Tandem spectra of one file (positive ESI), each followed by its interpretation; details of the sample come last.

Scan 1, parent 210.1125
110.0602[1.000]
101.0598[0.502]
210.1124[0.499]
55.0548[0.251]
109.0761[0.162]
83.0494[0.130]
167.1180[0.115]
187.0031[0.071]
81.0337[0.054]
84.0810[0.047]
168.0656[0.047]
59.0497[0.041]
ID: Composition C11H16NO3+; not identified further. Elutes at 0.3 min.
Possible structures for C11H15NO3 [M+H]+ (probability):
  5-(4-methyl-2-oxo-1-pyridinyl)pentanoic acid, Cc1ccn(CCCCC(=O)O)c(=O)c1 (6%)
  5-(3-methyl-2-oxo-1-pyridinyl)pentanoic acid, Cc1cccn(CCCCC(=O)O)c1=O (4%)
  none of these (90%)
Annotated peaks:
  m/z 55.0548 C4H7+
  m/z 59.0497 C3H7O+
  m/z 81.0337 C5H5O+
  m/z 83.0494 C5H7O+
  m/z 84.0810 C5H10N+
  m/z 101.0598 C5H9O2+
  m/z 110.0602 C6H8NO+
  m/z 168.0656 C8H10NO3+
  m/z 210.1124 precursor

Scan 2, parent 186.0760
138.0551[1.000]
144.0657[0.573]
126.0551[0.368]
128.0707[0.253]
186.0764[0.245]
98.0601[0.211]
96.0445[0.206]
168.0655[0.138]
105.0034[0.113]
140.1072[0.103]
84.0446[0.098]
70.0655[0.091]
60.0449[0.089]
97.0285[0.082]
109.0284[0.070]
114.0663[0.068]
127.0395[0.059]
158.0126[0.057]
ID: Composition C8H12NO4+; not identified further. Class: Organooxygen compounds. Elutes at 0.3 min.
Annotated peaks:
  m/z 60.0449 C2H6NO+
  m/z 70.0655 C4H8N+
  m/z 84.0446 C4H6NO+
  m/z 96.0445 C5H6NO+
  m/z 97.0285 C5H5O2+
  m/z 98.0601 C5H8NO+
  m/z 109.0284 C6H5O2+
  m/z 126.0551 C6H8NO2+
  m/z 127.0395 C6H7O3+
  m/z 128.0707 C6H10NO2+
  m/z 138.0551 C7H8NO2+
  m/z 144.0657 C6H10NO3+
  m/z 168.0655 C8H10NO3+
  m/z 186.0764 precursor

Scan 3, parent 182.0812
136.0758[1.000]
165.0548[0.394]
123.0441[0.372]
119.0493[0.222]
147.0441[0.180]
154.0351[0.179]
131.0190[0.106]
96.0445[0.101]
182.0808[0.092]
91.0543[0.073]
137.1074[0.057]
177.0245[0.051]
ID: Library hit: Tyrosine; C9H11NO3; [M+H]+; NC(Cc1ccc(O)cc1)C(=O)O. Belongs to Organic acids and derivatives / Carboxylic acids and derivatives. Elutes at 0.4 min.
Annotated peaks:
  m/z 91.0543 C7H7+
  m/z 119.0493 C8H7O+
  m/z 123.0441 C7H7O2+
  m/z 136.0758 C8H10NO+
  m/z 147.0441 C9H7O2+
  m/z 165.0548 C9H9O3+
  m/z 182.0808 precursor

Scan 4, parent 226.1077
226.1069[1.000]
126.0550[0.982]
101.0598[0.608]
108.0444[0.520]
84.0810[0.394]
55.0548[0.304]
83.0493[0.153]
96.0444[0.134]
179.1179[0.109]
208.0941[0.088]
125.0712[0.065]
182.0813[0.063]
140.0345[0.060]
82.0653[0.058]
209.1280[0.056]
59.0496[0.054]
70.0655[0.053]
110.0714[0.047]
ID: Ion C11H16NO4+, likely [M+H]+ of C11H15NO4; structure open. Elutes at 0.4 min.
Possible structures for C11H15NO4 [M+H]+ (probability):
  5-(3-hydroxy-2-methyl-4-oxo-1-pyridinyl)pentanoic acid, Cc1c(O)c(=O)ccn1CCCCC(=O)O (24%)
  none of these (76%)
Annotated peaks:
  m/z 55.0548 C4H7+
  m/z 59.0496 C3H7O+
  m/z 70.0655 C4H8N+
  m/z 82.0653 C5H8N+
  m/z 83.0493 C5H7O+
  m/z 84.0810 C5H10N+
  m/z 96.0444 C5H6NO+
  m/z 101.0598 C5H9O2+
  m/z 108.0444 C6H6NO+
  m/z 126.0550 C6H8NO2+
  m/z 140.0345 C6H6NO3+
  m/z 182.0813 C9H12NO3+
  m/z 226.1069 precursor

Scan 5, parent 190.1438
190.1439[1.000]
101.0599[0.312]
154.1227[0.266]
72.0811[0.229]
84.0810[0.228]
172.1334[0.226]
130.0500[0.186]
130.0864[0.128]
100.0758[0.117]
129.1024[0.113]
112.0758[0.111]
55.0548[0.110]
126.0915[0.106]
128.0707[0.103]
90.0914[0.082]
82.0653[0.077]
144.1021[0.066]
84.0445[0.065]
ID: Ion C9H20NO3+, likely [M+H]+ of C9H19NO3; structure open. Elutes at 0.4 min.
Possible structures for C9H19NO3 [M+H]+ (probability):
  CC(O)C(C)NCCCCC(=O)O (in silico) (8%)
  5-(4-hydroxybutylamino)pentanoic acid, O=C(O)CCCCNCCCCO (7%)
  none of these (85%)
Annotated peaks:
  m/z 55.0548 C4H7+
  m/z 72.0811 C4H10N+
  m/z 82.0653 C5H8N+
  m/z 84.0445 C4H6NO+
  m/z 84.0810 C5H10N+
  m/z 90.0914 C4H12NO+
  m/z 100.0758 C5H10NO+
  m/z 101.0599 C5H9O2+
  m/z 112.0758 C6H10NO+
  m/z 126.0915 C7H12NO+
  m/z 128.0707 C6H10NO2+
  m/z 130.0864 C6H12NO2+
  m/z 144.1021 C7H14NO2+
  m/z 154.1227 C9H16NO+
  m/z 172.1334 C9H18NO2+
  m/z 190.1439 precursor

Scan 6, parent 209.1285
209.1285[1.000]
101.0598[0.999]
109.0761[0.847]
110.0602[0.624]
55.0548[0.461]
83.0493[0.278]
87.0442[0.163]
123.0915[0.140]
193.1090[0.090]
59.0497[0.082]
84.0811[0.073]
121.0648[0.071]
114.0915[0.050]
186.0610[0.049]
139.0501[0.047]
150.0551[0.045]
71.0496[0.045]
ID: Best ion formula, uncertain: C11H17N2O2+. Elutes at 0.4 min.
Annotated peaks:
  m/z 55.0548 C4H7+
  m/z 59.0497 C3H7O+
  m/z 71.0496 C4H7O+
  m/z 83.0493 C5H7O+
  m/z 84.0811 C5H10N+
  m/z 87.0442 C4H7O2+
  m/z 101.0598 C5H9O2+
  m/z 109.0761 C6H9N2+
  m/z 110.0602 C6H8NO+
  m/z 114.0915 C6H12NO+
  m/z 121.0648 C8H9O+
  m/z 123.0915 C7H11N2+
  m/z 139.0501 C6H7N2O2+
  m/z 150.0551 C8H8NO2+
  m/z 209.1285 precursor

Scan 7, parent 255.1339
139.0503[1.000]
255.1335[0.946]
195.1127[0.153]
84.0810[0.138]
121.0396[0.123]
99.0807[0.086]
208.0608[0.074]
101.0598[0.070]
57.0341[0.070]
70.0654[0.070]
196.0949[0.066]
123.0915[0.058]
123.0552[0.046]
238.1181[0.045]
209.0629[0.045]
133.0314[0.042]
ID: Best ion formula, uncertain: C12H19N2O4+. Elutes at 0.4 min.
Annotated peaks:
  m/z 57.0341 C3H5O+
  m/z 70.0654 C4H8N+
  m/z 84.0810 C5H10N+
  m/z 99.0807 C6H11O+
  m/z 101.0598 C5H9O2+
  m/z 121.0396 C6H5N2O+
  m/z 123.0552 C6H7N2O+
  m/z 123.0915 C7H11N2+
  m/z 139.0503 C6H7N2O2+
  m/z 195.1127 C10H15N2O2+
  m/z 255.1335 precursor

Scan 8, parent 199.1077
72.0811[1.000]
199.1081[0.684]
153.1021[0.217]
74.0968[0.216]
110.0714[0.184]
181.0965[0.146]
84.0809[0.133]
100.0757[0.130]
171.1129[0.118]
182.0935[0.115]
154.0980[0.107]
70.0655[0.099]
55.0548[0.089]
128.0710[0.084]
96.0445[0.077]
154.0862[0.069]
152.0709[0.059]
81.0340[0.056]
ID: Composition C9H15N2O3+; not identified further. Class: Carboxylic acids and derivatives. Elutes at 0.4 min.
Annotated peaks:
  m/z 55.0548 C4H7+
  m/z 70.0655 C4H8N+
  m/z 72.0811 C4H10N+
  m/z 74.0968 C4H12N+
  m/z 81.0340 C5H5O+
  m/z 84.0809 C5H10N+
  m/z 96.0445 C5H6NO+
  m/z 100.0757 C5H10NO+
  m/z 128.0710 C6H10NO2+
  m/z 152.0709 C8H10NO2+
  m/z 153.1021 C8H13N2O+
  m/z 154.0862 C8H12NO2+
  m/z 171.1129 C8H15N2O2+
  m/z 181.0965 C9H13N2O2+
  m/z 199.1081 precursor

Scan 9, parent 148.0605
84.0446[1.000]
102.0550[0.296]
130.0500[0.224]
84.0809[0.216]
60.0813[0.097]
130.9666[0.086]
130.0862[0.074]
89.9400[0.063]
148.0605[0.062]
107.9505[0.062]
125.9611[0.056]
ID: C5H9NO4, [M+H]+: glutamic acid or an isomer (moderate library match). NC(CCC(=O)O)C(=O)O. (Organic acids and derivatives > Carboxylic acids and derivatives). Elutes at 0.4 min.
Annotated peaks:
  m/z 84.0446 C4H6NO+
  m/z 102.0550 C4H8NO2+
  m/z 130.0500 C5H8NO3+
  m/z 148.0605 precursor

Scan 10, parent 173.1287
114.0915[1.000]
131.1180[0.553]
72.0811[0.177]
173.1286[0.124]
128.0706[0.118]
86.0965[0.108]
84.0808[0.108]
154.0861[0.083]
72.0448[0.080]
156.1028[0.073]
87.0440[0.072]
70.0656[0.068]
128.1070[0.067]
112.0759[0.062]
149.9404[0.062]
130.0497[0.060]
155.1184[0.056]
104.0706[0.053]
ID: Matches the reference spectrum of N-(4-acetamidobutyl)acetamide. Formula C8H16N2O2, ion [M+H]+, structure C(C)(=O)NCCCCNC(C)=O. Regioisomers cannot be ruled out by MS2. Belongs to Organic acids and derivatives > Carboxylic acids and derivatives. Elutes at 0.5 min.
Annotated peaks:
  m/z 70.0656 C4H8N+
  m/z 72.0448 C3H6NO+
  m/z 72.0811 C4H10N+
  m/z 84.0808 C5H10N+
  m/z 86.0965 C5H12N+
  m/z 87.0440 C4H7O2+
  m/z 104.0706 C4H10NO2+
  m/z 112.0759 C6H10NO+
  m/z 114.0915 C6H12NO+ from *CCCCNC(C)=O
  m/z 128.0706 C6H10NO2+
  m/z 128.1070 C7H14NO+
  m/z 131.1180 C6H15N2O+
  m/z 173.1286 precursor

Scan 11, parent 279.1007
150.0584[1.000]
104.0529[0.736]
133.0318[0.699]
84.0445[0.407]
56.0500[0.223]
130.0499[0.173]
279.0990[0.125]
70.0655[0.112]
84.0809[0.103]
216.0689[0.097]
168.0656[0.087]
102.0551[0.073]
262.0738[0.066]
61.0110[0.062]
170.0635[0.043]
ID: C10H18N2O5S, seen as [M+H]+. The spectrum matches gamma-Glutamylmethionine, OC(=O)C(N)CCC(=O)NC(CCSC)C(=O)O (MSI level 2). Regioisomers cannot be ruled out by MS2. (Organic acids and derivatives / Carboxylic acids and derivatives). Elutes at 0.5 min.
Annotated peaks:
  m/z 56.0500 C3H6N+
  m/z 61.0110 C2H5S+
  m/z 84.0445 C4H6NO+
  m/z 102.0551 C4H8NO2+ from *CCC(N)C(=O)O
  m/z 104.0529 C4H10NS+
  m/z 130.0499 C5H8NO3+ from *C(=O)CCC(N)C(=O)O
  m/z 133.0318 C5H9O2S+ from *C(CCSC)C(=O)O
  m/z 150.0584 C5H12NO2S+ from *NC(CCSC)C(=O)O
  m/z 168.0656 C8H10NO3+
  m/z 170.0635 C8H12NOS+
  m/z 216.0689 C9H14NO3S+
  m/z 262.0738 C10H16NO5S+
  m/z 279.0990 precursor

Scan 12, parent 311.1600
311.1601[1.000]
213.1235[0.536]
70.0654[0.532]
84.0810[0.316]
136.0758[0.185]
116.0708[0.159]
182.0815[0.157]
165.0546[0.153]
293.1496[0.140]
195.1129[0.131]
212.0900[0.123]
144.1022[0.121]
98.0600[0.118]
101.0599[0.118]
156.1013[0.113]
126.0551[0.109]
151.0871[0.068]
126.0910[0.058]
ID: Ion C15H23N2O5+, likely [M+H]+ of C15H22N2O5; structure open. Elutes at 0.5 min.
Possible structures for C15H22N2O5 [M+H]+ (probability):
  NCCCCC(NC(Cc1ccc(O)cc1)C(=O)O)C(=O)O (11%)
  none of these (89%)
Annotated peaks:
  m/z 70.0654 C4H8N+
  m/z 84.0810 C5H10N+
  m/z 98.0600 C5H8NO+
  m/z 101.0599 C5H9O2+
  m/z 116.0708 C5H10NO2+
  m/z 126.0551 C6H8NO2+
  m/z 126.0910 C7H12NO+
  m/z 136.0758 C8H10NO+
  m/z 144.1022 C7H14NO2+
  m/z 151.0871 C8H11N2O+
  m/z 156.1013 C8H14NO2+
  m/z 165.0546 C9H9O3+
  m/z 182.0815 C9H12NO3+
  m/z 195.1129 C10H15N2O2+
  m/z 213.1235 C10H17N2O3+
  m/z 293.1496 C15H21N2O4+
  m/z 311.1601 precursor

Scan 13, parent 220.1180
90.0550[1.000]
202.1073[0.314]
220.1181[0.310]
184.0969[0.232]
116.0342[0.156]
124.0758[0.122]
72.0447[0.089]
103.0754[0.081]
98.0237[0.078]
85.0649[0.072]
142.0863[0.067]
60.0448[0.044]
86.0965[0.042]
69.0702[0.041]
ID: [M+H]+ of pantothenic acid (C9H17NO5); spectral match. CC(C)(CO)C(O)C(=O)NCCC(=O)O A positional isomer or stereoisomer could give the same spectrum. Class: Organooxygen compounds. Elutes at 0.5 min.
Annotated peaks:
  m/z 69.0702 C5H9+
  m/z 72.0447 C3H6NO+
  m/z 85.0649 C5H9O+
  m/z 86.0965 C5H12N+
  m/z 90.0550 C3H8NO2+
  m/z 98.0237 C4H4NO2+
  m/z 103.0754 C5H11O2+ from *C(O)C(C)(C)CO
  m/z 116.0342 C4H6NO3+ from *C(=O)NCCC(=O)O
  m/z 124.0758 C7H10NO+
  m/z 142.0863 C7H12NO2+
  m/z 184.0969 C9H14NO3+
  m/z 202.1073 C9H16NO4+
  m/z 220.1181 precursor

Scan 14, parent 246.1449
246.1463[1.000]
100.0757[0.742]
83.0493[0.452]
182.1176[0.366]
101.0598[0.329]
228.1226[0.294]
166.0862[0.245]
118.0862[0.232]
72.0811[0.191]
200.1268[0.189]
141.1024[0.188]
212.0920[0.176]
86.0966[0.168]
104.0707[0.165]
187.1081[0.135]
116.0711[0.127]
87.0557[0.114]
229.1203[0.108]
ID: Ion C10H20N3O4+, likely [M+H]+ of C10H19N3O4; structure open. Class: Carboxylic acids and derivatives. Elutes at 0.5 min.
Possible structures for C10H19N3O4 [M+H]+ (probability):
  Asparaginyl-Isoleucine, CCC(C)C(NC(=O)C(N)CC(N)=O)C(=O)O (6%)
  Asn-Leu, CC(C)CC(NC(=O)C(N)CC(N)=O)C(=O)O (5%)
  none of these (89%)
Annotated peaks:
  m/z 72.0811 C4H10N+
  m/z 83.0493 C5H7O+
  m/z 86.0966 C5H12N+
  m/z 87.0557 C3H7N2O+
  m/z 100.0757 C5H10NO+
  m/z 101.0598 C5H9O2+
  m/z 104.0707 C4H10NO2+
  m/z 116.0711 C5H10NO2+
  m/z 118.0862 C5H12NO2+
  m/z 141.1024 C7H13N2O+
  m/z 166.0862 C9H12NO2+
  m/z 187.1081 C8H15N2O3+
  m/z 246.1463 precursor

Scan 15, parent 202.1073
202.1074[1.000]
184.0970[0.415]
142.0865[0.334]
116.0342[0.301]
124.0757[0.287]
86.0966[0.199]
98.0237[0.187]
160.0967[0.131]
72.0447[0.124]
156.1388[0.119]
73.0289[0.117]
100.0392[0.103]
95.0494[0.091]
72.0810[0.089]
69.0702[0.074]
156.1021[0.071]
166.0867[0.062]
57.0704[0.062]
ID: Composition C9H16NO4+; not identified further. Class: Organooxygen compounds. Elutes at 0.5 min.
Annotated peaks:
  m/z 57.0704 C4H9+
  m/z 69.0702 C5H9+
  m/z 72.0447 C3H6NO+
  m/z 72.0810 C4H10N+
  m/z 73.0289 C3H5O2+
  m/z 86.0966 C5H12N+
  m/z 95.0494 C6H7O+
  m/z 98.0237 C4H4NO2+
  m/z 100.0392 C4H6NO2+
  m/z 116.0342 C4H6NO3+
  m/z 124.0757 C7H10NO+
  m/z 142.0865 C7H12NO2+
  m/z 156.1021 C8H14NO2+
  m/z 160.0967 C7H14NO3+
  m/z 166.0867 C9H12NO2+
  m/z 184.0970 C9H14NO3+
  m/z 202.1074 precursor

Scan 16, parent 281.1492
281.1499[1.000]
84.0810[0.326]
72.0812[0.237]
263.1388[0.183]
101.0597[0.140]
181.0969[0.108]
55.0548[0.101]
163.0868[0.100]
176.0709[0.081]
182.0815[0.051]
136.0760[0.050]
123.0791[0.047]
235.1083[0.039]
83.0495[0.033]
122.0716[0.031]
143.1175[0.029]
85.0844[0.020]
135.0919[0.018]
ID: Ion C14H21N2O4+, likely [M+H]+ of C14H20N2O4; structure open. Elutes at 0.5 min.
Possible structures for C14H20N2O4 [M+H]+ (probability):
  2-(5-aminopentanoylamino)-3-(4-hydroxyphenyl)propanoic acid, NCCCCC(=O)NC(Cc1ccc(O)cc1)C(=O)O (31%)
  Val-Tyr, CC(C)C(N)C(=O)NC(Cc1ccc(O)cc1)C(=O)O (8%)
  none of these (61%)
Annotated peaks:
  m/z 55.0548 C4H7+
  m/z 72.0812 C4H10N+
  m/z 83.0495 C5H7O+
  m/z 84.0810 C5H10N+
  m/z 101.0597 C5H9O2+
  m/z 135.0919 C8H11N2+
  m/z 136.0760 C8H10NO+
  m/z 143.1175 C7H15N2O+
  m/z 163.0868 C9H11N2O+
  m/z 176.0709 C10H10NO2+
  m/z 181.0969 C9H13N2O2+
  m/z 182.0815 C9H12NO3+
  m/z 235.1083 C12H15N2O3+
  m/z 263.1388 C14H19N2O3+
  m/z 281.1499 precursor

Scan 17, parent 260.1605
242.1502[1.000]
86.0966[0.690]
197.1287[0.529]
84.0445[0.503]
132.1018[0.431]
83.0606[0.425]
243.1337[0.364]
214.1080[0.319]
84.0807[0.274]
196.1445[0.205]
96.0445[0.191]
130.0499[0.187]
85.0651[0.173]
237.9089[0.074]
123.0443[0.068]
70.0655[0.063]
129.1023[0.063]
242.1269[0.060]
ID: Ion C11H22N3O4+, likely [M+H]+ of C11H21N3O4; structure open. Class: Carboxylic acids and derivatives. Elutes at 0.6 min.
Annotated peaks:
  m/z 70.0655 C4H8N+
  m/z 83.0606 C4H7N2+
  m/z 84.0445 C4H6NO+
  m/z 84.0807 C5H10N+
  m/z 85.0651 C5H9O+
  m/z 86.0966 C5H12N+
  m/z 96.0445 C5H6NO+
  m/z 123.0443 C7H7O2+
  m/z 129.1023 C6H13N2O+
  m/z 130.0499 C5H8NO3+
  m/z 132.1018 C6H14NO2+
  m/z 196.1445 C10H18N3O+
  m/z 197.1287 C10H17N2O2+
  m/z 214.1080 C10H16NO4+
  m/z 242.1502 C11H20N3O3+
  m/z 243.1337 C11H19N2O4+

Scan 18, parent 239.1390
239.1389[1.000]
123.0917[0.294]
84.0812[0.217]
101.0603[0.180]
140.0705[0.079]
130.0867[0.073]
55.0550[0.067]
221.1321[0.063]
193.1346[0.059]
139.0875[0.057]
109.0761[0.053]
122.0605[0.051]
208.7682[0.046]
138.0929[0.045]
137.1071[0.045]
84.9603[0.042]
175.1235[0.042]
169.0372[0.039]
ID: Composition C12H19N2O3+; not identified further. Class: Carboxylic acids and derivatives. Elutes at 0.6 min.
Possible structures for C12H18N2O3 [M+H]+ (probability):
  NC(CCCCNC(=O)C1C=CC=C1)C(=O)O (in silico) (10%)
  Cc1ccc(O)c(CNC(C(=O)O)C(C)C)n1 (4%)
  none of these (86%)
Annotated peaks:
  m/z 55.0550 C4H7+
  m/z 84.0812 C5H10N+
  m/z 101.0603 C5H9O2+
  m/z 109.0761 C6H9N2+
  m/z 122.0605 C7H8NO+
  m/z 123.0917 C7H11N2+
  m/z 130.0867 C6H12NO2+
  m/z 137.1071 C8H13N2+
  m/z 139.0875 C7H11N2O+
  m/z 140.0705 C7H10NO2+
  m/z 175.1235 C11H15N2+
  m/z 193.1346 C11H17N2O+
  m/z 239.1389 precursor

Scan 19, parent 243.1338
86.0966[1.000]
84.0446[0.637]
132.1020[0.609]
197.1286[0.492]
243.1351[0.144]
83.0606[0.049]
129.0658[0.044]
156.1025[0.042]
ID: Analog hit: Pyroglutamylvaline | CC(C)C(NC(=O)C1CCC(=O)N1)C(=O)O | [M+H]+ | delta +14.0157 | +CH2. That gives C11H18N2O4 ([M+H]+). Probably one more CH2 (methylated form or homolog); the site is not known. Treat the relationship as a lead only. Elutes at 0.7 min.
Annotated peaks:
  m/z 84.0446 C4H6NO+
  m/z 86.0966 C5H12N+
  m/z 129.0658 C5H9N2O2+
  m/z 132.1020 C6H14NO2+
  m/z 197.1286 C10H17N2O2+
  m/z 243.1351 precursor

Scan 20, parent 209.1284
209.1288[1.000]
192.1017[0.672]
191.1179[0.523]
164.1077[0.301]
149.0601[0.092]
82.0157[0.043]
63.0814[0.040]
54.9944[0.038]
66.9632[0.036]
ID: Composition C11H17N2O2+; not identified further. Elutes at 0.9 min.
Annotated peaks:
  m/z 149.0601 C9H9O2+
  m/z 164.1077 C10H14NO+
  m/z 191.1179 C11H15N2O+
  m/z 192.1017 C11H14NO2+
  m/z 209.1288 precursor

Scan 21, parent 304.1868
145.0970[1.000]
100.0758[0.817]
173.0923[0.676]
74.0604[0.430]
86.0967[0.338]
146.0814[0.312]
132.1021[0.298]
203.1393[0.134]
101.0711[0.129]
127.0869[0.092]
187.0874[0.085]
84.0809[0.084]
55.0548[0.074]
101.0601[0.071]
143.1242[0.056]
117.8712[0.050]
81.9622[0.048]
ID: Ion C13H26N3O5+, likely [M+H]+ of C13H25N3O5; structure open. Class: Polypeptides. Elutes at 0.9 min.
Possible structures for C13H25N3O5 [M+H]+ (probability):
  Ala-Thr-Leu, CC(C)CC(NC(=O)C(NC(=O)C(C)N)C(C)O)C(=O)O (10%)
  Thr-Ala-Leu, CC(C)CC(NC(=O)C(C)NC(=O)C(N)C(C)O)C(=O)O (6%)
  Ala-Thr-Ile, CCC(C)C(NC(=O)C(NC(=O)C(C)N)C(C)O)C(=O)O (4%)
  none of these (80%)
Annotated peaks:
  m/z 55.0548 C4H7+
  m/z 74.0604 C3H8NO+
  m/z 84.0809 C5H10N+
  m/z 86.0967 C5H12N+
  m/z 100.0758 C5H10NO+
  m/z 101.0601 C5H9O2+
  m/z 101.0711 C4H9N2O+
  m/z 127.0869 C6H11N2O+
  m/z 132.1021 C6H14NO2+
  m/z 145.0970 C6H13N2O2+
  m/z 146.0814 C6H12NO3+
  m/z 173.0923 C7H13N2O3+
  m/z 187.0874 C11H11N2O+
  m/z 203.1393 C9H19N2O3+

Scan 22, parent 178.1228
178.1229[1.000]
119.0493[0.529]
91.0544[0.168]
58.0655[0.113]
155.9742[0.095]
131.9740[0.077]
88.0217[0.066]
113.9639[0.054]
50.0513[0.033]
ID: Composition C11H16NO+; not identified further. Elutes at 1.0 min.
Possible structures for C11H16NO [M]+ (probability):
  trimethyl(phenacyl)azanium, C[N+](C)(C)CC(=O)c1ccccc1 (23%)
  (3-formylphenyl)methyl-trimethylazanium, C[N+](C)(C)Cc1cccc(C=O)c1 (18%)
  (2-formylphenyl)methyl-trimethylazanium, C[N+](C)(C)Cc1ccccc1C=O (17%)
  (4-formylphenyl)methyl-trimethylazanium, C[N+](C)(C)Cc1ccc(C=O)cc1 (4%)
  none of these (38%)
Annotated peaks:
  m/z 58.0655 C3H8N+
  m/z 91.0544 C7H7+
  m/z 119.0493 C8H7O+
  m/z 178.1229 precursor

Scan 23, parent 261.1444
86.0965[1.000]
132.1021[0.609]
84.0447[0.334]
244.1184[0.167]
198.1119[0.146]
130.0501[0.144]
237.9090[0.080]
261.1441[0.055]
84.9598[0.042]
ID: Level 2: gamma-Glutamylleucine | C11H20N2O5 | [M+H]+ | CC(C)CC(NC(=O)CCC(N)C(=O)O)C(=O)O Stereochemistry is not determined. Compound class: Carboxylic acids and derivatives. Elutes at 1.1 min.
Annotated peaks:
  m/z 84.0447 C4H6NO+
  m/z 86.0965 C5H12N+
  m/z 130.0501 C5H8NO3+
  m/z 132.1021 C6H14NO2+
  m/z 198.1119 C10H16NO3+
  m/z 244.1184 C11H18NO5+
  m/z 261.1441 precursor

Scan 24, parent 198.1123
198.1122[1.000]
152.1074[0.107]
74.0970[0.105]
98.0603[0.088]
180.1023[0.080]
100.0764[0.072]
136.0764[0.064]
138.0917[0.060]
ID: Composition C10H16NO3+; not identified further. Elutes at 1.1 min.
Annotated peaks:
  m/z 74.0970 C4H12N+
  m/z 98.0603 C5H8NO+
  m/z 100.0764 C5H10NO+
  m/z 136.0764 C8H10NO+
  m/z 138.0917 C8H12NO+
  m/z 152.1074 C9H14NO+
  m/z 180.1023 C10H14NO2+
  m/z 198.1122 precursor

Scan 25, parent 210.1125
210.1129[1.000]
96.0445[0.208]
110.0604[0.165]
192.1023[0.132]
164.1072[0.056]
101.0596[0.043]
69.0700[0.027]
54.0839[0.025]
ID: Composition C11H16NO3+; not identified further. Elutes at 1.5 min.
Annotated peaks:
  m/z 69.0700 C5H9+
  m/z 96.0445 C5H6NO+
  m/z 101.0596 C5H9O2+
  m/z 110.0604 C6H8NO+
  m/z 164.1072 C10H14NO+
  m/z 192.1023 C11H14NO2+
  m/z 210.1129 precursor

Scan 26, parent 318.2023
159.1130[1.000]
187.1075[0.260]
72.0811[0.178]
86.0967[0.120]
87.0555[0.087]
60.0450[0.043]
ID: Ion C14H28N3O5+, likely [M+H]+ of C14H27N3O5; structure open. Class: Carboxylic acids and derivatives. Elutes at 2.1 min.
Possible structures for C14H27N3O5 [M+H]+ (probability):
  Ser-Val-Leu, CC(C)CC(NC(=O)C(NC(=O)C(N)CO)C(C)C)C(=O)O (15%)
  Ser-Val-Ile, CCC(C)C(NC(=O)C(NC(=O)C(N)CO)C(C)C)C(=O)O (12%)
  none of these (73%)
Annotated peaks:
  m/z 60.0450 C2H6NO+
  m/z 72.0811 C4H10N+
  m/z 86.0967 C5H12N+
  m/z 87.0555 C3H7N2O+
  m/z 159.1130 C7H15N2O2+
  m/z 187.1075 C8H15N2O3+

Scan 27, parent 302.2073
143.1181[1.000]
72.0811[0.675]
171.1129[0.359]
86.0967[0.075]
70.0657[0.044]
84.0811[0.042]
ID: Ion C14H28N3O4+, likely [M+H]+ of C14H27N3O4; structure open. Elutes at 2.1 min.
Possible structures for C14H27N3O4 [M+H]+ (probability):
  Ala-Val-Ile, CCC(C)C(NC(=O)C(NC(=O)C(C)N)C(C)C)C(=O)O (18%)
  Ala-Val-Leu, CC(C)CC(NC(=O)C(NC(=O)C(C)N)C(C)C)C(=O)O (12%)
  none of these (70%)
Annotated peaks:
  m/z 70.0657 C4H8N+
  m/z 72.0811 C4H10N+
  m/z 84.0811 C5H10N+
  m/z 86.0967 C5H12N+
  m/z 143.1181 C7H15N2O+
  m/z 171.1129 C8H15N2O2+

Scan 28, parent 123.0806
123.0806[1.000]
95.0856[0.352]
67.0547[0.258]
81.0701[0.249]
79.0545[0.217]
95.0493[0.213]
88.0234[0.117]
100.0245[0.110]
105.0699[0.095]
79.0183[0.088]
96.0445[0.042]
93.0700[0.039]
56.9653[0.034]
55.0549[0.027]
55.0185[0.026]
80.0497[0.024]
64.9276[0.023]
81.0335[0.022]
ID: Composition C8H11O+; not identified further. Elutes at 2.2 min.
Annotated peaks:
  m/z 55.0185 C3H3O+
  m/z 55.0549 C4H7+
  m/z 67.0547 C5H7+
  m/z 79.0183 C5H3O+
  m/z 79.0545 C6H7+
  m/z 81.0335 C5H5O+
  m/z 81.0701 C6H9+
  m/z 93.0700 C7H9+
  m/z 95.0493 C6H7O+
  m/z 95.0856 C7H11+
  m/z 105.0699 C8H9+
  m/z 123.0806 precursor

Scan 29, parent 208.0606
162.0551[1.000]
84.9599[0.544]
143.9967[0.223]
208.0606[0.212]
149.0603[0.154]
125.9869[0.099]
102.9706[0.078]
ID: Ion C10H10NO4+, likely [M+H]+ of C10H9NO4; structure open. Elutes at 2.2 min.
Possible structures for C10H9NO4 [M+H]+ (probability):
  2-(6-hydroxy-2-oxo-1,3-dihydroindol-3-yl)acetic acid, O=C(O)CC1C(=O)Nc2cc(O)ccc21 (9%)
  2-(7-hydroxy-2-oxo-1,3-dihydroindol-3-yl)acetic acid, O=C(O)CC1C(=O)Nc2c(O)cccc21 (6%)
  2-(5-hydroxy-2-oxo-1,3-dihydroindol-3-yl)acetic acid, O=C(O)CC1C(=O)Nc2ccc(O)cc21 (in silico) (4%)
  2-(5,6-dihydroxy-1H-indol-3-yl)acetic acid, O=C(O)Cc1c[nH]c2cc(O)c(O)cc12 (3%)
  none of these (78%)
Annotated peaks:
  m/z 149.0603 C9H9O2+
  m/z 162.0551 C9H8NO2+
  m/z 208.0606 precursor

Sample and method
Organism: Rattus norvegicus
Instrument: Q Exactive
Preparation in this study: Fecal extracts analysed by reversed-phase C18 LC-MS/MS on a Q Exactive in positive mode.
Sample metadata: treatment: control diet; material: feces
Project: ONR Primary - Rat - fecal
Keywords: ONR, Stool, metabolomics, sleep, GNPS
MassIVE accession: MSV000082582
